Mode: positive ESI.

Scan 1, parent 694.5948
strong (>30%): 421.330 [C26H45O4+] 575.503 [C37H67O4+ (C5H13NO2 lost)] 694.595 [C42H80NO6+ precursor]
medium (5-30%): 395.314 [C24H43O4+] 397.330 [C24H45O4+] 423.347 [C26H47O4+] 579.532 [C37H71O4+ (C5H9NO2 lost)]
weak (<5%): 409.331 [C25H45O4+] 589.521 [C38H69O4+ (C4H11NO2 lost)] 676.659 677.584
Result: Likely formula C42H76O6 ([M+NH4]+, ion C42H80NO6+). Likely class: Glycerolipids. (p = 0.97). It comes off at 8.8 min.

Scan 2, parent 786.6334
strong (>30%): 392.292 [C20H43NO4P+] 395.351 [C25H47O3+] 645.616 [C43H81O3+ (C2H8NO4P lost)] 786.632 [C45H89NO7P+ precursor]
medium (5-30%): 397.367 [C25H49O3+] 518.359 [C27H53NO6P+]
weak (<5%): 307.299 [C21H39O+] 768.621
Result: Likely formula C45H88NO7P ([M+H]+, ion C45H89NO7P+). Likely class: Glycerophospholipids. (p = 1.00). It comes off at 8.8 min.

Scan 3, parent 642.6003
strong (>30%): 341.305 [C21H41O3+] 607.562
medium (5-30%): 625.574 [C39H77O5+ (NH3 lost)] 642.599 [C39H80NO5+ precursor]
Result: Lipid: DG 18:0_18:0 (C39H76O5, [M+NH4]+). It comes off at 8.8 min.

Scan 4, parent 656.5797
strong (>30%): 383.315 [C23H43O4+] 551.502 [C35H67O4+ (C4H11NO2 lost)] 656.579 [C39H78NO6+ precursor]
medium (5-30%): 355.284 [C21H39O4+] 411.348 [C25H47O4+] 523.472 [C33H63O4+ (C6H15NO2 lost)]
Result: Lipid: TG 36:0 (C39H74O6, [M+NH4]+). It comes off at 8.9 min.

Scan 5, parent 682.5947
strong (>30%): 383.315 [C23H43O4+] 409.331 [C25H45O4+] 577.517 [C37H69O4+ (C4H11NO2 lost)] 682.595 [C41H80NO6+ precursor]
medium (5-30%): 411.346 [C25H47O4+] 549.486 [C35H65O4+ (C6H15NO2 lost)]
Result: triacylglycerol; TG 38:1; C41H76O6; [M+NH4]+. It comes off at 8.9 min.

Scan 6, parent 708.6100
strong (>30%): 409.331 [C25H45O4+] 437.361 [C27H49O4+] 575.501 [C37H67O4+ (C6H15NO2 lost)] 708.609 [C43H82NO6+ precursor]
medium (5-30%): 411.345 [C25H47O4+] 435.346 [C27H47O4+] 547.469 [C35H63O4+ (C8H19NO2 lost)] 603.533 [C39H71O4+ (C4H11NO2 lost)] 691.586 [C43H79O6+ (NH3 lost)]
weak (<5%): 265.252 [C18H33O+]
Result: triacylglycerol; TG 40:2; C43H78O6; [M+NH4]+. It comes off at 8.9 min.

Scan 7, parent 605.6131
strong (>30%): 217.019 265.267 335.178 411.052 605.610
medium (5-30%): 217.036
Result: Not annotated. It comes off at 8.9 min.

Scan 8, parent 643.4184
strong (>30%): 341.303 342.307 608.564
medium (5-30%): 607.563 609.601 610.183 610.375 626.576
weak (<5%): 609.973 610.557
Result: No confident match or formula. It comes off at 9.0 min.

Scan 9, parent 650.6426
strong (>30%): 264.269 [C18H34N+] 632.632 [C42H82NO2+ (H2O lost)]
medium (5-30%): 282.279 [C18H36NO+] 614.621 [C42H80NO+ (2 H2O lost)] 650.642 [C42H84NO3+ precursor]
weak (<5%): 252.268 [C17H34N+]
Result: Head-group and chain ions give ceramide: Cer 18:1;O2/24:0, C42H83NO3, [M+H]+. Double-bond positions are not determined. It comes off at 9.0 min.

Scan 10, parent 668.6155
strong (>30%): 339.289 [C21H39O3+] 369.336 [C23H45O3+] 633.579 [C41H77O4+ (H2O + NH3 lost)] 668.616 [C41H82NO5+ precursor]
medium (5-30%): 311.259 [C19H35O3+] 397.367 [C25H49O3+] 651.591 [C41H79O5+ (NH3 lost)]
Result: DG 18:1_20:0, C41H78O5, [M+NH4]+; diacylglycerol by its class-specific fragments. It comes off at 9.0 min.

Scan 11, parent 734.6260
strong (>30%): 435.347 [C27H47O4+] 437.361 [C27H49O4+] 601.518 [C39H69O4+ (C6H15NO2 lost)] 734.624 [C45H84NO6+ precursor]
medium (5-30%): 184.074 463.377 [C29H51O4+] 717.598
weak (<5%): 263.237 [C18H31O+] 547.468 573.486 [C37H65O4+ (C8H19NO2 lost)]
Result: Lipid: TG 42:3 (C45H80O6, [M+NH4]+). Sum composition; the individual chains are not resolved. It comes off at 9.0 min.

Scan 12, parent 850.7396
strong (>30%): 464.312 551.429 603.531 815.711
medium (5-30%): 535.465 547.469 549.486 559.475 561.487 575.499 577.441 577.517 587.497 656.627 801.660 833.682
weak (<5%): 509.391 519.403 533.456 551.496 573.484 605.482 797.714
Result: Unassigned. It comes off at 9.0 min.

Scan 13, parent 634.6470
strong (>30%): 616.636 [C42H82NO+ (H2O lost)] 634.647 [C42H84NO2+ precursor]
medium (5-30%): 266.284 [C18H36N+] 368.387 [C24H50NO+]
weak (<5%): 284.294 [C18H38NO+]
Result: Ion formula C42H84NO2+; adduct and structure open. (p = 1.00). It comes off at 9.1 min.

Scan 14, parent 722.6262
strong (>30%): 423.346 [C26H47O4+] 603.532 [C39H71O4+ (C5H13NO2 lost)] 722.625 [C44H84NO6+ precursor]
weak (<5%): 589.526
Result: Likely formula C44H80O6 ([M+NH4]+, ion C44H84NO6+). Likely class: Glycerolipids. (p = 0.98). It comes off at 9.2 min.

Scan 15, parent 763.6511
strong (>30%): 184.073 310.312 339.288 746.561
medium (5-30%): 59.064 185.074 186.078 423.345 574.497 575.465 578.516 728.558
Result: Not annotated. It comes off at 9.2 min.

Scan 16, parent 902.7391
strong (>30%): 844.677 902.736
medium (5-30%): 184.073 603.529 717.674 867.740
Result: No confident match or formula. It comes off at 9.2 min.

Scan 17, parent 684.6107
strong (>30%): 383.315 [C23H43O4+] 411.346 [C25H47O4+] 551.502 [C35H67O4+ (C6H15NO2 lost)] 684.611 [C41H82NO6+ precursor]
medium (5-30%): 341.304 [C21H41O3+] 579.534 [C37H71O4+ (C4H11NO2 lost)] 607.564 [C39H75O4+ (C2H7NO2 lost)]
Result: [M+NH4]+ of TG 38:0, C41H78O6 (rule-based lipid annotation). Only the total of carbons and double bonds is known. It comes off at 9.3 min.

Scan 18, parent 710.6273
strong (>30%): 411.347 [C25H47O4+] 437.362 [C27H49O4+] 577.518 [C37H69O4+ (C6H15NO2 lost)] 710.627 [C43H84NO6+ precursor]
medium (5-30%): 409.331 [C25H45O4+] 605.546
weak (<5%): 439.378 [C27H51O4+]
Result: triacylglycerol; TG 40:1; C43H80O6; [M+NH4]+. Only the total of carbons and double bonds is known. It comes off at 9.3 min.

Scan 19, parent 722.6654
strong (>30%): 339.289 [C21H39O3+] 423.382 [C27H51O3+] 687.625 [C45H83O4+ (H2O + NH3 lost)] 722.662 [C45H88NO5+ precursor]
medium (5-30%): 705.637 [C45H85O5+ (NH3 lost)]
Result: DG 18:1_24:1, C45H84O5, [M+NH4]+; diacylglycerol by its class-specific fragments. It comes off at 9.4 min.

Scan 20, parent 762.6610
strong (>30%): 491.408 [C31H55O4+] 762.654 [C47H88NO6+ precursor]
medium (5-30%): 184.073 463.377 [C29H51O4+] 465.393 [C29H53O4+] 489.392 [C31H53O4+] 519.438 [C33H59O4+] 547.469 [C35H63O4+] 573.484 575.500 601.516 [C39H69O4+ (C8H19NO2 lost)] 745.629
weak (<5%): 311.258 [C19H35O3+] 467.409 [C29H55O4+] 493.424 [C31H57O4+] 517.423 [C33H57O4+] 521.452 545.454 [C35H61O4+] 629.547 [C41H73O4+ (C6H15NO2 lost)] 680.613
Result: Level 3: TG 44:3 | C47H84O6 | [M+NH4]+. It comes off at 9.4 min.

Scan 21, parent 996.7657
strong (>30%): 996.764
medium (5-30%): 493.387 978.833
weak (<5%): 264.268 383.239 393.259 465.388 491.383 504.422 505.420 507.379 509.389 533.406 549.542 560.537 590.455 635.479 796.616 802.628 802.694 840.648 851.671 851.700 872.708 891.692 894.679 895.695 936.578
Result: Unassigned. It comes off at 9.4 min.

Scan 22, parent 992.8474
strong (>30%): 974.836 [C60H112NO8+ (H2O lost)] 992.845 [C60H114NO9+ precursor]
medium (5-30%): 264.268 [C18H34N+] 530.528 548.538 [C36H70NO2+]
Result: Likely formula C60H113NO9 ([M+H]+, ion C60H114NO9+). Likely class: Sphingolipids. (p = 0.98). It comes off at 9.4 min.
Structure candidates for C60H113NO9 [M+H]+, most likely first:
CCCCCCCCC=CCCCCCCCC(=O)OCC1OC(OCC(NC(=O)CCCCCCCCCCCCCCCCC)C(O)C=CCCCCCCCCCCCCC)C(O)C(O)C1O (in silico), p=0.09
CCCCCCC=CCCCCCCCCCC(=O)OC1C(OCC(NC(=O)CCCCCCCCCCCCCCCCC)C(O)C=CCCCCCCCCCCCCC)OC(CO)C(O)C1O (in silico), p=0.06
other, p=0.85

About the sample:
Species: Mus musculus
Sample metadata: time: 36 weeks of age; material: sciatic nerve; strain: BTBR; treatment: control diet; genotype: wild type; method: QTOF positive mode
Study: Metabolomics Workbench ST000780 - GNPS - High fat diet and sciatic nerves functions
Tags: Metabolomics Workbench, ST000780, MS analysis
